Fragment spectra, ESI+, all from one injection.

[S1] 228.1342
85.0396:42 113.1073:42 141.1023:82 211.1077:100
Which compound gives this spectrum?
The ion is C10H18N3O3+. Class: Carboxylic acids and derivatives.
Fragment ions: 85.0396: C3H5N2O+ | 113.1073: C6H13N2+ | 141.1023: C7H13N2O+ loss of C3H5NO2 | 211.1077: C10H15N2O3+ loss of NH3
Chance of each structure for C10H17N3O3 [M+H]+: CC(C)CC1NC(=O)C(CC(N)=O)NC1=O, p=7% | Cordycedipeptide A, CCC(C)C1NC(=O)C(CC(N)=O)NC1=O, p=6% | not listed, p=87%

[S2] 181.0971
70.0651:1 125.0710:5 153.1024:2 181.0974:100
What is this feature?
The ion is C9H13N2O2+.
Fragment ions: 70.0651: C4H8N+ | 125.0710: C6H9N2O+ loss of C3H4O | 153.1024: C8H13N2O+ loss of CO | 181.0974: C9H13N2O2+ (precursor)

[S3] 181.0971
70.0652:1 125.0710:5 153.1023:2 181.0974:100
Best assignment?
The ion is C9H13N2O2+.
Fragment ions: 70.0652: C4H8N+ | 125.0710: C6H9N2O+ loss of C3H4O | 153.1023: C8H13N2O+ loss of CO | 181.0974: C9H13N2O2+ (precursor)

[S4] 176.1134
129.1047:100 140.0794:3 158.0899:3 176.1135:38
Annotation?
No confident match or formula.

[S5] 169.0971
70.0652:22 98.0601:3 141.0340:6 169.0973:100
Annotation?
Ion C8H13N2O2+, likely [M+H]+ of C8H12N2O2; structure open.
Fragment ions: 70.0652: C4H8N+ loss of C4H5NO2 | 98.0601: C5H8NO+ loss of C3H5NO | 169.0973: C8H13N2O2+ (precursor)
Chance of each structure for C8H14N2O3 [M+H-H2O]+: Alanyl-proline, CC(N)C(=O)N1CCCC1C(=O)O, p=11% | not listed, p=89%

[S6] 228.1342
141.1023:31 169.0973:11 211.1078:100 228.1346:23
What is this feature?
Ion C10H18N3O3+, likely [M+H]+ of C10H17N3O3; structure open.
Fragment ions: 141.1023: C7H13N2O+ loss of C3H5NO2 | 169.0973: C8H13N2O2+ loss of C2H5NO | 211.1078: C10H15N2O3+ loss of NH3 | 228.1346: C10H18N3O3+ (precursor)
Chance of each structure for C10H17N3O3 [M+H]+: CC(C)CC1NC(=O)C(CC(N)=O)NC1=O, p=11% | Cordycedipeptide A, CCC(C)C1NC(=O)C(CC(N)=O)NC1=O, p=8% | not listed, p=81%

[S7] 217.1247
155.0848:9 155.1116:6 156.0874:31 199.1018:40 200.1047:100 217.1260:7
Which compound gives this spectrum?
Unknown.

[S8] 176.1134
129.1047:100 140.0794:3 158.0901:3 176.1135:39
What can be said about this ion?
No annotation.

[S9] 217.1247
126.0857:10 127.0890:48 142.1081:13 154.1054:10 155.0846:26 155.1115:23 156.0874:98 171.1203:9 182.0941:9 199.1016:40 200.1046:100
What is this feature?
Not annotated.

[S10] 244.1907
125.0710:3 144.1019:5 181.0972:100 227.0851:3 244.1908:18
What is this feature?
No annotation.

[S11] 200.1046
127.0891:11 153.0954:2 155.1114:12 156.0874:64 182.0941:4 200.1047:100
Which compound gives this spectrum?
No confident match or formula.

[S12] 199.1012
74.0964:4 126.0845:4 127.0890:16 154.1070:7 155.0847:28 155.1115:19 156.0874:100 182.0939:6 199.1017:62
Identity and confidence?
No confident match or formula.

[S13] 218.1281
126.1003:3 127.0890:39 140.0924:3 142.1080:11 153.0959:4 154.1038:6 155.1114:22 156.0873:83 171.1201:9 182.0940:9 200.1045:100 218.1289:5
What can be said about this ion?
Unassigned.

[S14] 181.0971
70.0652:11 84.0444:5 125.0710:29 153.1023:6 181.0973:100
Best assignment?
The ion is C9H13N2O2+.
Fragment ions: 70.0652: C4H8N+ | 84.0444: C4H6NO+ loss of C5H7NO | 125.0710: C6H9N2O+ loss of C3H4O | 153.1023: C8H13N2O+ loss of CO | 181.0973: C9H13N2O2+ (precursor)

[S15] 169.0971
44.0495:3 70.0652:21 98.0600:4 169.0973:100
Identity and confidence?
Ion C8H13N2O2+, likely [M+H]+ of C8H12N2O2; structure open.
Fragment ions: 44.0495: C2H6N+ | 70.0652: C4H8N+ loss of C4H5NO2 | 98.0600: C5H8NO+ loss of C3H5NO | 169.0973: C8H13N2O2+ (precursor)
Chance of each structure for C8H12N2O2 [M+H]+: Cyclo(-Ala-Pro), CC1N=C(O)C2CCCN2C1=O, p=44% | CC1C(=O)NC(=O)C2CCCN12, p=5% | not listed, p=51%

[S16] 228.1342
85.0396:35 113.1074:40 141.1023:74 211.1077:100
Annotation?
The ion is C10H18N3O3+. Class: Carboxylic acids and derivatives.
Fragment ions: 85.0396: C3H5N2O+ | 113.1074: C6H13N2+ | 141.1023: C7H13N2O+ loss of C3H5NO2 | 211.1077: C10H15N2O3+ loss of NH3
Chance of each structure for C10H17N3O3 [M+H]+: CC(C)CC1NC(=O)C(CC(N)=O)NC1=O, p=7% | Cordycedipeptide A, CCC(C)C1NC(=O)C(CC(N)=O)NC1=O, p=6% | not listed, p=87%

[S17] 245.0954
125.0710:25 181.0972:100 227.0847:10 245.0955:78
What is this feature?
Ion C10H17N2O3S+, likely [M+H]+ of C10H16N2O3S; structure open.
Fragment ions: 125.0710: C6H9N2O+ | 181.0972: C9H13N2O2+ loss of CH4OS | 227.0847: C10H15N2O2S+ loss of H2O | 245.0955: C10H17N2O3S+ (precursor)
Chance of each structure for C10H16N2O3S [M+H]+: Cyclo(L-Pro-OMet), C[S+]([O-])CCC1NC(=O)C2CCCN2C1=O, p=29% | not listed, p=71%

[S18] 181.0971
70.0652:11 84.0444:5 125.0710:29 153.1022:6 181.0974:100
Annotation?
The ion is C9H13N2O2+.
Fragment ions: 70.0652: C4H8N+ | 84.0444: C4H6NO+ loss of C5H7NO | 125.0710: C6H9N2O+ loss of C3H4O | 153.1022: C8H13N2O+ loss of CO | 181.0974: C9H13N2O2+ (precursor)

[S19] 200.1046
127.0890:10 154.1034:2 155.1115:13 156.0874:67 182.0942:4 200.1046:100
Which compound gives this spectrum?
Not annotated.

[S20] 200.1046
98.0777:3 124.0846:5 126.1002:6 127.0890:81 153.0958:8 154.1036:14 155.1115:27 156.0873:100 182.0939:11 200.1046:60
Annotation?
Unassigned.
